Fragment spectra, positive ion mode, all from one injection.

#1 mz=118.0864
#1 [82.0662 1]
#2 [83.0501 4] "C5H7O+ loss of H2O + NH3"
#3 [100.0759 18] "C5H10NO+ loss of H2O"
#4 [101.0599 30] "C5H9O2+ loss of NH3"
#5 [102.0635 2]
#6 [118.0862 100] "C5H12NO2+ precursor"
Call: Composition C5H12NO2+; not identified further. (p = 1.00). Eluted at 17 s.

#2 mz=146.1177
#1 [84.0452 2] "C4H6NO+ loss of C3H10O"
#2 [86.0964 3] "C5H12N+ loss of C2H4O2"
#3 [87.0443 11] "C4H7O2+ loss of C3H9N"
#4 [88.0377 1]
#5 [102.0528 2]
#6 [102.0893 1]
#7 [112.1130 1]
#8 [118.0886 1]
#9 [128.1061 4] "C7H14NO+ loss of H2O"
#10 [129.1090 1]
#11 [130.0480 1]
#12 [130.0884 2]
#13 [146.1181 100] "C7H16NO2+ precursor"
Call: Composition C7H16NO2+; not identified further. (p = 1.00). Eluted at 17 s.

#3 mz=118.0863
#1 [83.0494 2] "C5H7O+ loss of H2O + NH3"
#2 [100.0757 16] "C5H10NO+ loss of H2O"
#3 [101.0597 39] "C5H9O2+ loss of NH3"
#4 [118.0863 100] "C5H12NO2+ precursor"
Call: Composition C5H12NO2+; not identified further. (p = 1.00). Eluted at 18 s.

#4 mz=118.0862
#1 [83.0491 4] "C5H7O+ loss of H2O + NH3"
#2 [100.0756 13] "C5H10NO+ loss of H2O"
#3 [101.0596 38] "C5H9O2+ loss of NH3"
#4 [102.0625 1]
#5 [116.0800 1]
#6 [118.0862 100]
Call: Composition C5H12NO2+; not identified further. (p = 1.00). Eluted at 20 s.

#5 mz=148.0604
#1 [84.0449 26] "C4H6NO+ loss of CH2O2 + H2O"
#2 [84.0827 3]
#3 [88.0389 4] "C3H6NO2+ loss of C2H4O2"
#4 [101.0634 1]
#5 [102.0554 22] "C4H8NO2+ loss of CH2O2"
#6 [102.0939 1]
#7 [104.0533 4]
#8 [130.0489 28] "C5H8NO3+ loss of H2O"
#9 [130.0862 2]
#10 [130.1088 1]
#11 [131.0352 1] "C5H7O4+ loss of NH3"
#12 [133.0322 8]
#13 [146.1626 2]
#14 [148.0600 100] "C5H10NO4+ precursor"
Call: C5H9NO4, seen as [M+H]+; assigned to glutamic acid, NC(CCC(=O)O)C(=O)O. (p = 0.94). Eluted at 20 s.
Candidates for C5H9NO4 [M+H]+, with the chance of each: glutamic acid, NC(CCC(=O)O)C(=O)O, p=0.94; not listed, p=0.06

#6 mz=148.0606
#1 [84.0450 23] "C4H6NO+ loss of CH2O2 + H2O"
#2 [85.0285 1] "C4H5O2+ loss of CH5NO2"
#3 [88.0385 3] "C3H6NO2+ loss of C2H4O2"
#4 [102.0555 22] "C4H8NO2+ loss of CH2O2"
#5 [104.0536 6]
#6 [107.0502 2]
#7 [119.0517 1]
#8 [130.0499 28] "C5H8NO3+ loss of H2O"
#9 [130.0864 1]
#10 [131.0439 2]
#11 [133.0351 3]
#12 [139.1035 2]
#13 [146.1649 2]
#14 [148.0604 100] "C5H10NO4+ precursor"
Call: C5H9NO4, seen as [M+H]+; assigned to glutamic acid, NC(CCC(=O)O)C(=O)O. Class: Carboxylic acids and derivatives. (p = 0.93). Eluted at 22 s.
Candidates for C5H9NO4 [M+H]+, with the chance of each: glutamic acid, NC(CCC(=O)O)C(=O)O, p=0.93; not listed, p=0.07

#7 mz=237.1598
#1 [84.0815 3] "C5H10N+"
#2 [86.0952 1]
#3 [120.0787 1]
#4 [121.0661 11] "C8H9O+"
#5 [149.0604 16] "C9H9O2+ loss of C4H12N2"
#6 [150.0639 3]
#7 [153.0470 2]
#8 [166.0852 5] "C9H12NO2+ loss of C4H9N"
#9 [191.1180 2] "C11H15N2O+ loss of C2H6O"
#10 [192.0890 14]
#11 [218.0567 2]
#12 [220.1336 34] "C13H18NO2+ loss of NH3"
#13 [221.1335 4]
#14 [237.1599 100] "C13H21N2O2+ precursor"
Call: Likely formula C13H20N2O2 ([M+H]+, ion C13H21N2O2+). (p = 0.82). Eluted at 94 s.
Candidates for C13H20N2O2 [M+H]+, with the chance of each: N-(4-aminobutyl)-3-(2-hydroxyphenyl)propanamide, NCCCCNC(=O)CCc1ccccc1O, p=0.31; N-(4-aminobutyl)-3-(4-hydroxyphenyl)propanimidic acid, NCCCCNC(=O)CCc1ccc(O)cc1, p=0.09; not listed, p=0.60

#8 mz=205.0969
#1 [84.0830 5]
#2 [114.0545 4]
#3 [118.0657 10] "C8H8N+ loss of C3H5NO2"
#4 [132.0808 8] "C9H10N+ loss of C2H3NO2"
#5 [142.0666 5] "C10H8N+ loss of CH5NO2"
#6 [143.0728 3]
#7 [146.0605 41] "C9H8NO+ loss of C2H5NO"
#8 [158.0809 6]
#9 [159.0911 5] "C10H11N2+ loss of CH2O2"
#10 [170.0611 4] "C11H8NO+ loss of H2O + NH3"
#11 [183.1125 4]
#12 [188.0703 100] "C11H10NO2+ loss of NH3"
#13 [189.0760 4]
#14 [205.0973 27] "C11H13N2O2+ precursor"
Call: C11H12N2O2, [M+H]+: Tryptophan or an isomer (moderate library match). NC(Cc1c[nH]c2ccccc12)C(=O)O Ambiguous: O=C(O)CNCc1c[nH]c2ccccc12 fits too. Eluted at 94 s.

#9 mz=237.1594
#1 [89.1073 1]
#2 [120.0795 2]
#3 [121.0654 7] "C8H9O+"
#4 [122.0657 1]
#5 [130.0862 1]
#6 [149.0599 10] "C9H9O2+ loss of C4H12N2"
#7 [166.0868 5] "C9H12NO2+ loss of C4H9N"
#8 [167.0912 1]
#9 [178.0744 1]
#10 [191.1173 1] "C11H15N2O+ loss of C2H6O"
#11 [192.0650 1]
#12 [220.1328 24] "C13H18NO2+ loss of NH3"
#13 [221.1379 4]
#14 [237.1595 100] "C13H21N2O2+ precursor"
Call: Likely formula C13H20N2O2 ([M+H]+, ion C13H21N2O2+). (p = 0.85). Eluted at 97 s.
Candidates for C13H20N2O2 [M+H]+, with the chance of each: N-(4-aminobutyl)-3-(2-hydroxyphenyl)propanamide, NCCCCNC(=O)CCc1ccccc1O, p=0.31; N-(4-aminobutyl)-3-(4-hydroxyphenyl)propanimidic acid, NCCCCNC(=O)CCc1ccc(O)cc1, p=0.09; not listed, p=0.60

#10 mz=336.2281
#1 [107.0509 1]
#2 [114.0906 2]
#3 [149.0604 2] "C9H9O2+"
#4 [171.1489 1]
#5 [188.1777 1]
#6 [206.1179 42] "C12H16NO2+"
#7 [207.1215 3]
#8 [234.1231 2] "C12H16N3O2+"
#9 [252.1382 1]
#10 [319.2097 1]
#11 [334.1705 1]
#12 [336.2281 100] "C18H30N3O3+ precursor"
Call: Likely formula C18H29N3O3 ([M+H]+, ion C18H30N3O3+). Class: Phenols. (p = 0.97). Eluted at 105 s.
Candidates for C18H29N3O3 [M+H]+, with the chance of each: CC(=O)NCCCCNCCCNC(=O)CCc1ccc(O)cc1 (in silico), p=0.22; not listed, p=0.78

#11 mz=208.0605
#1 [134.0601 3]
#2 [144.0454 5] "C9H6NO+ loss of CH2O2 + H2O"
#3 [162.0549 100] "C9H8NO2+ loss of CH2O2"
#4 [163.0593 7]
#5 [190.0493 33] "C10H8NO3+ loss of H2O"
#6 [208.0600 35] "C10H10NO4+ precursor"
Call: Composition C10H10NO4+; not identified further. (p = 1.00). Eluted at 107 s.

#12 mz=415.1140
#1 [144.0442 2]
#2 [162.0551 100] "C9H8NO2+"
#3 [163.0592 9]
#4 [190.0497 22] "C10H8NO3+"
#5 [191.0539 2]
#6 [208.0606 88] "C10H10NO4+"
#7 [209.0634 7]
Call: Composition C20H19N2O8+; not identified further. (p = 0.98). Eluted at 111 s.

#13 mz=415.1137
#1 [162.0555 71] "C9H8NO2+"
#2 [163.0573 7]
#3 [190.0504 21] "C10H8NO3+"
#4 [208.0616 100] "C10H10NO4+"
#5 [209.0662 7]
#6 [413.1537 3]
#7 [413.1935 4]
#8 [413.2381 4]
Call: Composition C20H19N2O8+; not identified further. (p = 0.98). Eluted at 112 s.

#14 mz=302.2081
#1 [86.0965 40] "C5H12N+"
#2 [120.0823 15]
#3 [130.0658 15] "C9H8N+"
#4 [132.1021 21] "C6H14NO2+"
#5 [143.1174 96] "C7H15N2O+"
#6 [144.1035 15]
#7 [157.1345 34] "C8H17N2O+"
#8 [171.1137 100] "C8H15N2O2+"
#9 [172.1165 13]
#10 [185.1306 41]
#11 [186.1271 16] "C13H16N+"
#12 [231.1676 13]
#13 [300.1716 13]
#14 [302.2082 22] "C14H28N3O4+ precursor"
Call: Likely formula C14H27N3O4 ([M+H]+, ion C14H28N3O4+). (p = 0.92). Eluted at 121 s.

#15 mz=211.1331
#1 [84.0896 4]
#2 [105.0701 7] "C8H9+"
#3 [106.8809 6]
#4 [133.0996 27]
#5 [147.1181 17] "C11H15+ loss of CH2O2 + H2O"
#6 [151.1128 22] "C10H15O+ loss of C2H4O2"
#7 [165.1236 8]
#8 [175.1102 9]
#9 [179.1067 5] "C11H15O2+ loss of CH4O"
#10 [184.0692 5]
#11 [193.1228 35] "C12H17O2+ loss of H2O"
#12 [193.2360 4]
#13 [194.1261 7]
#14 [211.1336 100] "C12H19O3+ precursor"
Call: Composition C12H19O3+; not identified further. (p = 1.00). Eluted at 133 s.

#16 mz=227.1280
#1 [85.0654 38] "C5H9O+"
#2 [121.1022 10] "C9H13+"
#3 [131.0864 18] "C10H11+ loss of C2H8O4"
#4 [145.1020 8] "C11H13+ loss of CH6O4"
#5 [147.0810 6] "C10H11O+ loss of C2H8O3"
#6 [149.0965 33] "C10H13O+ loss of C2H6O3"
#7 [163.1122 18] "C11H15O+ loss of CH2O2 + H2O"
#8 [167.1063 17] "C10H15O2+ loss of C2H4O2"
#9 [180.1033 8]
#10 [191.1060 35] "C12H15O2+ loss of 2 H2O"
#11 [208.0976 10]
#12 [209.1174 82] "C12H17O3+ loss of H2O"
#13 [210.1194 12]
#14 [227.1278 100] "C12H19O4+ precursor"
Call: Composition C12H19O4+; not identified further. (p = 1.00). Eluted at 135 s.

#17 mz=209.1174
#1 [121.0645 8] "C8H9O+ loss of C4H8O2"
#2 [121.1031 7]
#3 [131.0851 31] "C10H11+ loss of C2H6O3"
#4 [132.0877 13]
#5 [145.1014 14] "C11H13+ loss of CH2O2 + H2O"
#6 [147.1103 6]
#7 [149.0973 46] "C10H13O+ loss of C2H4O2"
#8 [150.1008 6]
#9 [163.1124 14] "C11H15O+ loss of CH2O2"
#10 [165.0915 13] "C10H13O2+ loss of C2H4O"
#11 [167.1059 12] "C10H15O2+ loss of C2H2O"
#12 [180.1051 6]
#13 [191.1057 36] "C12H15O2+ loss of H2O"
#14 [209.1185 100] "C12H17O3+ precursor"
Call: Composition C12H17O3+; not identified further. (p = 0.99). Eluted at 135 s.

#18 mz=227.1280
#1 [85.0652 38] "C5H9O+"
#2 [121.1019 9] "C9H13+"
#3 [131.0862 23] "C10H11+ loss of C2H8O4"
#4 [145.1024 10] "C11H13+ loss of CH6O4"
#5 [149.0963 30] "C10H13O+ loss of C2H6O3"
#6 [150.0992 8]
#7 [163.1125 11] "C11H15O+ loss of CH2O2 + H2O"
#8 [167.1064 20] "C10H15O2+ loss of C2H4O2"
#9 [180.1015 13]
#10 [191.1059 44] "C12H15O2+ loss of 2 H2O"
#11 [208.0965 23]
#12 [209.1165 92] "C12H17O3+ loss of H2O"
#13 [210.1206 8]
#14 [227.1281 100] "C12H19O4+ precursor"
Call: Composition C12H19O4+; not identified further. (p = 1.00). Eluted at 136 s.

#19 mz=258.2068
#1 [222.1485 1]
#2 [222.1848 8] "C14H24NO+ loss of 2 H2O"
#3 [223.1910 1]
#4 [240.1956 37] "C14H26NO2+ loss of H2O"
#5 [241.1982 4]
#6 [258.2061 100] "C14H28NO3+ precursor"
Call: Likely formula C14H27NO3 ([M+H]+, ion C14H28NO3+). (p = 0.93). Eluted at 136 s.
Candidates for C14H27NO3 [M+H]+, with the chance of each: CC1NC(CCCCCCCC(=O)O)CCC1O, p=0.21; not listed, p=0.79

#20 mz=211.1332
#1 [119.0877 11]
#2 [129.0686 14]
#3 [133.1010 53] "C10H13+ loss of C2H6O3"
#4 [134.1062 11]
#5 [147.1167 33] "C11H15+ loss of CH2O2 + H2O"
#6 [151.0718 10]
#7 [151.1114 11] "C10H15O+ loss of C2H4O2"
#8 [165.1276 24] "C11H17O+ loss of CH2O2"
#9 [175.1112 23] "C12H15O+ loss of 2 H2O"
#10 [176.0998 10]
#11 [193.1217 100] "C12H17O2+ loss of H2O"
#12 [194.1254 23]
#13 [195.1216 13]
#14 [211.1332 80] "C12H19O3+ precursor"
Call: Composition C12H19O3+; not identified further. (p = 1.00). Eluted at 143 s.

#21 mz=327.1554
#1 [122.0600 18] "C7H8NO+"
#2 [164.0721 85] "C9H10NO2+"
#3 [182.0829 100] "C9H12NO3+"
#4 [194.1186 19] "C11H16NO2+"
#5 [222.1133 53] "C12H16NO3+"
#6 [224.1264 24]
#7 [250.1070 91] "C13H16NO4+ loss of C2H7NO2"
#8 [264.1265 36]
#9 [267.1318 87]
#10 [268.1316 24] "C14H20O5+•"
#11 [274.1068 19] "C15H16NO4+ loss of 2 H2O + NH3"
#12 [292.1196 78] "C15H18NO5+ loss of H2O + NH3"
#13 [309.1437 22] "C15H21N2O5+ loss of H2O"
#14 [327.1537 60] "C15H23N2O6+ precursor"
Call: Composition C15H23N2O6+; not identified further. (p = 0.99). Eluted at 145 s.

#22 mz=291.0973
#1 [130.0656 64] "C9H8N+"
#2 [132.0808 14] "C9H10N+"
#3 [159.0922 44] "C10H11N2+"
#4 [170.0595 32] "C11H8NO+"
#5 [174.0414 9]
#6 [184.0740 11] "C9H12O4+•"
#7 [185.0701 30] "C11H9N2O+"
#8 [188.0715 40] "C11H10NO2+"
#9 [201.1033 9] "C12H13N2O+ loss of C2H2O4"
#10 [227.0816 26] "C13H11N2O2+ loss of CH2O2 + H2O"
#11 [245.0920 100] "C13H13N2O3+ loss of CH2O2"
#12 [246.0939 21]
#13 [273.0868 30] "C14H13N2O4+ loss of H2O"
#14 [291.0978 61] "C14H15N2O5+ precursor"
Call: Composition C14H15N2O5+; not identified further. (p = 1.00). Eluted at 148 s.

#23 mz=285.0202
#1 [92.0495 13] "C6H6N+"
#2 [108.0449 14] "C6H6NO+"
#3 [130.0164 3] "C4H5ClN3+"
#4 [156.0114 100] "C6H6NO2S+"
#5 [157.0114 4]
#6 [158.0092 3]
#7 [285.0199 91] "C10H10ClN4O2S+ precursor"
Call: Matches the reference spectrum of Sulfachloropyridazine. Formula C10H9ClN4O2S, ion [M+H]+, structure Nc1ccc(S(=O)(=O)Nc2ccc(Cl)nn2)cc1. The spectrum does not separate it from Sulfaclozine (Nc1ccc(S(=O)(=O)Nc2cncc(Cl)n2)cc1). Eluted at 150 s.

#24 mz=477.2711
#1 [84.0815 9] "C5H10N+"
#2 [86.0975 10] "C5H12N+"
#3 [116.0709 34] "C5H10NO2+"
#4 [120.0813 46] "C8H10N+"
#5 [153.0626 8]
#6 [187.1444 100] "C9H19N2O2+"
#7 [215.1384 59] "C10H19N2O3+"
#8 [263.1395 78] "C14H19N2O3+"
#9 [264.1414 23]
#10 [362.1640 9]
#11 [362.2069 74] "C19H28N3O4+"
#12 [363.2120 14]
#13 [475.2361 13]
#14 [477.2697 61] "C24H37N4O6+ precursor"
Call: Likely formula C24H36N4O6 ([M+H]+, ion C24H37N4O6+). Class: Polypeptides. (p = 0.96). Eluted at 160 s.
Candidates for C24H36N4O6 [M+H]+, with the chance of each: CCC(C)C(NC(=O)C(N)C(C)O)C(=O)NC(Cc1ccccc1)C(=O)N1CCCC1C(=O)O (in silico), p=0.11; CC(C)CC(NC(=O)C(N)C(C)O)C(=O)NC(Cc1ccccc1)C(=O)N1CCCC1C(=O)O (in silico), p=0.06; not listed, p=0.83

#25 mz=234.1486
#1 [145.0914 23]
#2 [156.0820 15] "C11H10N+ loss of C3H10O2"
#3 [157.0427 11]
#4 [162.0555 39] "C9H8NO2+ loss of C5H12"
#5 [179.1099 17]
#6 [179.1477 13]
#7 [186.0897 12]
#8 [197.0947 12]
#9 [197.1154 37]
#10 [201.1150 80] "C13H15NO+•"
#11 [215.1256 24]
#12 [216.1394 100] "C14H18NO+ loss of H2O"
#13 [217.1418 18]
#14 [234.1514 39] "C14H20NO2+ precursor"
Call: Composition C14H20NO2+; not identified further. (p = 0.99). Eluted at 167 s.

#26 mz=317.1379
#1 [107.0489 10] "C7H7O+"
#2 [133.0647 41] "C9H9O+"
#3 [145.0653 11] "C10H9O+"
#4 [149.0617 2]
#5 [161.0596 13] "C10H9O2+"
#6 [179.0699 9] "C10H11O3+"
#7 [187.0751 10] "C12H11O2+"
#8 [205.0865 11] "C12H13O3+"
#9 [239.1048 6]
#10 [263.1075 10] "C18H15O2+ loss of 3 H2O"
#11 [281.1170 100] "C18H17O3+ loss of 2 H2O"
#12 [282.1205 18]
#13 [283.1240 3]
#14 [299.1266 7] "C18H19O4+ loss of H2O"
Call: Likely formula C18H20O5 ([M+H]+, ion C18H21O5+). (p = 0.99). Eluted at 170 s.

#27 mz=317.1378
#1 [107.0491 10] "C7H7O+"
#2 [133.0648 34] "C9H9O+"
#3 [145.0655 6] "C10H9O+"
#4 [149.0579 3]
#5 [161.0595 10] "C10H9O2+"
#6 [179.0710 5] "C10H11O3+"
#7 [187.0765 9] "C12H11O2+"
#8 [205.0846 7]
#9 [240.1124 3]
#10 [263.1049 8]
#11 [281.1171 100] "C18H17O3+ loss of 2 H2O"
#12 [282.1202 14]
#13 [283.1246 3]
#14 [315.2335 3]
Call: Likely formula C18H20O5 ([M+H]+, ion C18H21O5+). (p = 0.98). Eluted at 171 s.

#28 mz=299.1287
#1 [108.0539 11]
#2 [121.0289 12] "C7H5O2+"
#3 [130.0642 10]
#4 [133.0678 18]
#5 [145.0693 20]
#6 [161.0596 21] "C10H9O2+"
#7 [179.0753 12]
#8 [187.0764 37] "C12H11O2+"
#9 [235.0930 12]
#10 [239.1010 13]
#11 [264.1111 12]
#12 [281.1163 100] "C18H17O3+ loss of H2O"
#13 [282.1285 25]
#14 [297.1757 13]
Call: Composition C18H19O4+; not identified further. (p = 1.00). Eluted at 171 s.
Candidates for C18H18O4 [M+H]+, with the chance of each: Enterolactone, O=C1OCC(Cc2cccc(O)c2)C1Cc1cccc(O)c1, p=0.10; not listed, p=0.90

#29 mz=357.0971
#1 [149.0563 4]
#2 [181.0515 6]
#3 [198.0736 4]
#4 [203.0715 7] "C12H11O3+"
#5 [223.0630 4]
#6 [251.0712 4] "C16H11O3+"
#7 [269.0813 9] "C16H13O4+ loss of C3H4O3"
#8 [296.0717 4]
#9 [297.0750 29] "C17H13O5+ loss of C2H4O2"
#10 [298.0883 5]
#11 [311.0962 4]
#12 [314.0767 10] "C17H14O6+•"
#13 [355.2193 4]
#14 [357.0967 100] "C19H17O7+ precursor"
Call: Composition C19H17O7+; not identified further. (p = 0.96). Eluted at 177 s.

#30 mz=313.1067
#1 [178.0762 6]
#2 [179.0860 9] "C14H11+"
#3 [207.0809 12] "C15H11O+"
#4 [221.0975 15] "C16H13O+ loss of C2H4O4"
#5 [225.0923 22] "C15H13O2+ loss of C3H4O3"
#6 [249.0910 23] "C17H13O2+ loss of CH2O2 + H2O"
#7 [253.0853 10] "C16H13O3+ loss of C2H4O2"
#8 [267.1011 47] "C17H15O3+ loss of CH2O2"
#9 [268.1059 13]
#10 [271.0945 6]
#11 [277.0832 6]
#12 [295.0963 100] "C18H15O4+ loss of H2O"
#13 [296.0996 12]
#14 [313.1071 16] "C18H17O5+ precursor"
Call: Composition C18H17O5+; not identified further. (p = 1.00). Eluted at 180 s.

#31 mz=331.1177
#1 [179.0838 6]
#2 [207.0753 13]
#3 [210.0635 10]
#4 [221.0944 10]
#5 [225.0886 24]
#6 [249.0900 42] "C17H13O2+ loss of CH6O4"
#7 [263.1461 6]
#8 [267.1016 59] "C17H15O3+ loss of CH2O2 + H2O"
#9 [268.1072 14]
#10 [277.0840 9]
#11 [285.1084 8]
#12 [295.0961 100] "C18H15O4+ loss of 2 H2O"
#13 [296.0993 24]
#14 [313.1063 24] "C18H17O5+ loss of H2O"
Call: Composition C18H19O6+; not identified further. This ion alone may not settle the call. (p = 0.91). Eluted at 182 s.

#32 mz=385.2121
#1 [121.0646 7] "C8H9O+"
#2 [122.0661 1]
#3 [149.0593 13] "C9H9O2+"
#4 [219.1453 1]
#5 [220.1328 35] "C13H18NO2+"
#6 [221.1376 3]
#7 [237.0686 1]
#8 [237.1594 34] "C13H21N2O2+"
#9 [238.1619 4]
#10 [329.2117 1]
#11 [347.2253 1]
#12 [383.2063 1]
#13 [383.2609 1]
#14 [385.2119 100] "C22H29N2O4+ precursor"
Call: Composition C22H29N2O4+; not identified further. (p = 0.99). Eluted at 189 s.

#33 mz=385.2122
#1 [107.0494 1]
#2 [121.0645 8] "C8H9O+"
#3 [122.0684 1]
#4 [149.0598 9] "C9H9O2+"
#5 [150.0630 1]
#6 [219.1490 2] "C13H19N2O+"
#7 [220.1331 32] "C13H18NO2+"
#8 [221.1362 4]
#9 [237.1597 33] "C13H21N2O2+"
#10 [238.1622 3]
#11 [367.2011 1]
#12 [383.2084 1]
#13 [385.2122 100]
Call: Composition C22H29N2O4+; not identified further. (p = 0.99). Eluted at 190 s.

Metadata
Sample origin: Mus musculus
Instrument: maXis
Treatment: poly I:C, Streptococcus
Material: cecum
Title: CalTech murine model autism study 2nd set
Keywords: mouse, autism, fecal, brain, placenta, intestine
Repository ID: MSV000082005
